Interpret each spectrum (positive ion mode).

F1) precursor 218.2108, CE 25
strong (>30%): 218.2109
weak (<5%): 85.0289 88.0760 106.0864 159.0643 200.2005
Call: The ion is C12H28NO2+. Confidence 1.00. tR 1.0 min.
Peak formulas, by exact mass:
  200.2005 C12H26NO+ (H2O lost)
  218.2109 C12H28NO2+ (precursor)

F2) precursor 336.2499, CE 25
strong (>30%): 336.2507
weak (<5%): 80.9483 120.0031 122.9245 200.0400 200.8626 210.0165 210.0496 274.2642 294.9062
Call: Unassigned. tR 1.0 min.

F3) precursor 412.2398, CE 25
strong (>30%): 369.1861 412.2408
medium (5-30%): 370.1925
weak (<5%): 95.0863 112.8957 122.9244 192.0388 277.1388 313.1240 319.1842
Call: No annotation. tR 1.0 min.

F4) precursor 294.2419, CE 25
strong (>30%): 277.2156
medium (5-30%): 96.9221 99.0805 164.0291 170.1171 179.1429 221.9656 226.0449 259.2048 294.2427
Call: The ion is C18H32NO2+. Confidence 1.00. tR 1.0 min.
Peak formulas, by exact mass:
  99.0805 C6H11O+ (C12H21NO lost)
  170.1171 C9H16NO2+ (C9H16 lost)
  179.1429 C12H19O+ (C6H13NO lost)
  277.2156 C18H29O2+ (NH3 lost)
  294.2427 C18H32NO2+ (precursor)
Ranked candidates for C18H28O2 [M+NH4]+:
  19 norandrosterone, CC12CCC3C4CCC(O)CC4CCC3C1CCC2=O 0.26
  not listed 0.74

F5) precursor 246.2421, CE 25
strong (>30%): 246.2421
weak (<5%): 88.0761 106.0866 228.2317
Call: The ion is C14H32NO2+. Confidence 1.00. tR 1.1 min.
Peak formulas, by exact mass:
  228.2317 C14H30NO+ (H2O lost)
  246.2421 C14H32NO2+ (precursor)

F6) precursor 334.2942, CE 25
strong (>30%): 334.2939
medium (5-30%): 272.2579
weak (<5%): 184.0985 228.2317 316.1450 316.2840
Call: C18H40NO4+; most likely C18H39NO4 as [M+H]+. No structure assigned. Confidence 0.94. tR 1.0 min.
Peak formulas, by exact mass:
  228.2317 C14H30NO+ (C4H10O3 lost)
  272.2579 C16H34NO2+ (C2H6O2 lost)
  316.2840 C18H38NO3+ (H2O lost)
  334.2939 C18H40NO4+ (precursor)
Ranked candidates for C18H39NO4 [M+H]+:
  2-[2-[decyl-[2-(2-hydroxyethoxy)ethyl]amino]ethoxy]ethanol, CCCCCCCCCCN(CCOCCO)CCOCCO 0.45
  OCCCCCCCCCCCCN(CCO)CCOCCO (in silico) 0.05
  not listed 0.50

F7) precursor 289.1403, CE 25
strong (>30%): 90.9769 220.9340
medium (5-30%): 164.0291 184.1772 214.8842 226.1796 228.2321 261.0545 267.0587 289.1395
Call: No confident match or formula. tR 1.0 min.

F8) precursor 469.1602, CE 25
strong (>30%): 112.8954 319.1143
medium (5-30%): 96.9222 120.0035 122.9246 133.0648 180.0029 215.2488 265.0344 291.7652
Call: Unassigned. tR 1.0 min.

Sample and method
Sample origin: Homo sapiens
MS platform: ABI Sciex 6600 TripleTOF
Sample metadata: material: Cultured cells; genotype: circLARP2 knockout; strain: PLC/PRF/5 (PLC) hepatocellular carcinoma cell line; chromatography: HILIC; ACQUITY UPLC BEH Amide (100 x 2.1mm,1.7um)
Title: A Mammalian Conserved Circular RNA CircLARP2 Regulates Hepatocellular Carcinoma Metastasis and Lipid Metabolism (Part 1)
